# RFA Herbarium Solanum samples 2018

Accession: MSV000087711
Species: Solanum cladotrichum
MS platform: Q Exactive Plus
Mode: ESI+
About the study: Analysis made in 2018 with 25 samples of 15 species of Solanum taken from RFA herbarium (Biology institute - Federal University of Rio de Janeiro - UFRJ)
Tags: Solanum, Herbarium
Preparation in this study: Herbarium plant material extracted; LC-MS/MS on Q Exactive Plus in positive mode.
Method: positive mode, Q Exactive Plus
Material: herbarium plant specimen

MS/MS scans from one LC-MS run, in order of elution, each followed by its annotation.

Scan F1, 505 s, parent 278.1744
high (40-100%): [116.071 [C5H10NO2+] / 163.111 [C11H15O+] / 278.174 [C16H24NO3+ (precursor)]]
low (0-10%): [70.065 [C4H8N+] / 207.064]
Best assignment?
C16H24NO3+; most likely C16H23NO3 as [M+H]+. No structure assigned. Class: Carboxylic acids and derivatives.

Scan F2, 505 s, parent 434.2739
high (40-100%): [133.101 [C10H13+] / 143.106 [C8H15O2+] / 167.143 [C11H19O+] / 219.174 [C15H23O+]]
mid (10-40%): [71.050 [C4H7O+] / 95.086 [C7H11+] / 125.096 [C8H13O+] / 149.132 [C11H17+] / 237.185 [C15H25O2+]]
low (0-10%): [107.086 [C8H11+]]
Which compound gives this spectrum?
C21H40NO8+; most likely C21H36O8 as [M+NH4]+. No structure assigned.

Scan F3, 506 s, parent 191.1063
high (40-100%): [163.111 [C11H15O+ (CO lost)] / 191.106 [C12H15O2+ (precursor)]]
mid (10-40%): [131.085 [C10H11+ (C2H4O2 lost)] / 145.101 [C11H13+ (CH2O2 lost)] / 147.116 [C11H15+ (CO2 lost)] / 149.096 [C10H13O+ (C2H2O lost)] / 173.096 [C12H13O+ (H2O lost)]]
low (0-10%): [107.086 [C8H11+ (C4H4O2 lost)] / 133.101 [C10H13+ (C2H2O2 lost)] / 167.977]
Identity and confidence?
The ion is C12H15O2+.

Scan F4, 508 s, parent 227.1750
high (40-100%): [86.097 [C5H12N+] / 227.175 [C12H23N2O2+ (precursor)]]
mid (10-40%): [154.159 [C10H20N+ (C2H3NO2 lost)] / 182.154 [C11H20NO+ (CH3NO lost)] / 199.180 [C11H23N2O+ (CO lost)]]
low (0-10%): [100.112 [C6H14N+] / 114.091 [C6H12NO+] / 167.070 / 181.122 [C11H17O2+ (CH6N2 lost)] / 209.165 [C12H21N2O+ (H2O lost)]]
Which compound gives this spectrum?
The ion is C12H23N2O2+.

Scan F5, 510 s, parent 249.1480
high (40-100%): [135.080 [C9H11O+]]
mid (10-40%): [175.075 [C11H11O2+ (C4H10O lost)] / 231.137 [C15H19O2+ (H2O lost)]]
low (0-10%): [127.075 [C7H11O2+] / 159.080 [C11H11O+ (C4H10O2 lost)] / 187.075 [C12H11O2+ (C3H10O lost)] / 189.091 [C12H13O2+ (C3H8O lost)] / 189.127 [C13H17O+ (C2H4O2 lost)] / 231.103 / 249.148 [C15H21O3+ (precursor)]]
Which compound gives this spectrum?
The ion is C15H21O3+.

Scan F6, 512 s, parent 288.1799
high (40-100%): [72.081 [C4H10N+] / 224.164 [C13H22NO2+ (CH2O2 + H2O lost)] / 242.174 [C13H24NO3+ (CH2O2 lost)] / 270.169 [C14H24NO4+ (H2O lost)]]
mid (10-40%): [86.097 [C5H12N+] / 118.086 [C5H12NO2+] / 125.096 [C8H13O+] / 189.112 [C9H17O4+ (C5H9NO lost)]]
low (0-10%): [97.101 [C7H13+] / 253.179]
Which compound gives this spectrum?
C14H26NO5+; most likely C14H25NO5 as [M+H]+. No structure assigned. Class: Carboxylic acids and derivatives.
Chance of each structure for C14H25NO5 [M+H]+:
CC(C)C(NC(=O)CCCCCCCC(=O)O)C(=O)O (in silico), p=0.19
none of these, p=0.81

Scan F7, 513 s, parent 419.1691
high (40-100%): [181.049 [C9H9O4+] / 401.158 [C22H25O7+ (H2O lost)] / 419.169 [C22H27O8+ (precursor)]]
mid (10-40%): [155.070 [C8H11O3+] / 167.070 [C9H11O3+] / 187.075 [C12H11O2+] / 219.101 [C13H15O3+] / 237.112 [C13H17O4+] / 265.106 [C14H17O5+]]
low (0-10%): [183.065 [C9H11O4+]]
What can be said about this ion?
C22H27O8+; most likely C22H26O8 as [M+H]+. No structure assigned.
Chance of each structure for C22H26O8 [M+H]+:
syringaresinol, COc1cc(C2OCC3C(c4cc(OC)c(O)c(OC)c4)OCC23)cc(OC)c1O, p=0.11
COc1cc(C(=O)C2COC(c3cc(OC)c(O)c(OC)c3)C2C)cc(OC)c1O (in silico), p=0.05
none of these, p=0.84

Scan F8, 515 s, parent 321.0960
high (40-100%): [177.054 [C10H9O3+] / 275.091 [C15H15O5+ (CH2O2 lost)] / 321.096 [C16H17O7+ (precursor)]]
mid (10-40%): [167.033 [C8H7O4+] / 247.096 [C14H15O4+ (C2H2O3 lost)] / 303.086 [C16H15O6+ (H2O lost)]]
low (0-10%): [127.039 [C6H7O3+] / 219.101 [C13H15O3+] / 229.085 [C14H13O3+ (C2H4O4 lost)] / 257.080 [C15H13O4+ (CH2O2 + H2O lost)]]
Identity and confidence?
C16H17O7+; most likely C16H16O7 as [M+H]+. No structure assigned.

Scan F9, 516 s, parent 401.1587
high (40-100%): [401.160 [C22H25O7+ (precursor)]]
mid (10-40%): [167.070 [C9H11O3+] / 181.049 [C9H9O4+] / 187.075 [C12H11O2+] / 219.101 [C13H15O3+]]
low (0-10%): [159.080 [C11H11O+] / 177.055 [C10H9O3+] / 179.070 [C10H11O3+] / 330.109 [C18H18O6+•] / 383.149 [C22H23O6+ (H2O lost)]]
Best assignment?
The ion is C22H25O7+. Another ion of the same compound would help confirm this.

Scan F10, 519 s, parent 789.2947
high (40-100%): [207.065 [C11H11O4+] / 249.111 [C14H17O4+]]
mid (10-40%): [175.038 [C10H7O3+] / 369.117 [C17H21O9+] / 455.169 [C25H27O8+]]
low (0-10%): [233.117 / 251.127 / 267.122 [C14H19O5+] / 351.105 / 385.111]
What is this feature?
C39H49O17+; most likely C39H48O17 as [M+H]+. No structure assigned. Class: Lignan glycosides.
Chance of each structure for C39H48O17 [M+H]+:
COc1cc(C=CC(=O)OCC2OC(OCC3C(CO)Cc4cc(OC)c(O)c(OC)c4C3c3cc(OC)c(O)c(OC)c3)C(O)C(O)C2O)cc(OC)c1O, p=0.48
COc1cc(C=CC(=O)OCC2OC(OCC3C(Cc4cc(OC)c(O)c(OC)c4)COC3c3cc(OC)c(O)c(OC)c3)C(O)C(O)C2O)cc(OC)c1O, p=0.06
COc1cc(C=CC(=O)OCC2OC(OCC3C(OC)Cc4cc(OC)c(O)c(OC)c4C3c3cc(OC)c(O)c(OC)c3)C(O)C(O)C2O)cc(OC)c1O, p=0.06
none of these, p=0.40

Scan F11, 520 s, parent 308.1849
high (40-100%): [121.065 [C8H9O+] / 290.174 [C17H24NO3+ (H2O lost)]]
mid (10-40%): [308.186 [C17H26NO4+ (precursor)]]
low (0-10%): [138.091 [C8H12NO+] / 205.121 / 223.133 / 262.179 / 290.141 / 290.208]
What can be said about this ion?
C17H26NO4+; most likely C17H25NO4 as [M+H]+. No structure assigned.
Chance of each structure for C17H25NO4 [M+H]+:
O=C(O)CCCCCCCC(=O)NCCc1ccc(O)cc1 (in silico), p=0.16
none of these, p=0.84

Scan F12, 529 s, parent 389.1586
high (40-100%): [389.158 [C21H25O7+ (precursor)]]
mid (10-40%): [167.070 [C9H11O3+] / 177.054 [C10H9O3+] / 181.049 [C9H9O4+] / 209.080 [C11H13O4+] / 371.147 [C21H23O6+ (H2O lost)]]
low (0-10%): [55.018 [C3H3O+] / 91.054 [C7H7+] / 137.059 [C8H9O2+] / 339.121 [C20H19O5+ (CH6O2 lost)]]
Which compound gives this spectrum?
The ion is C21H25O7+.
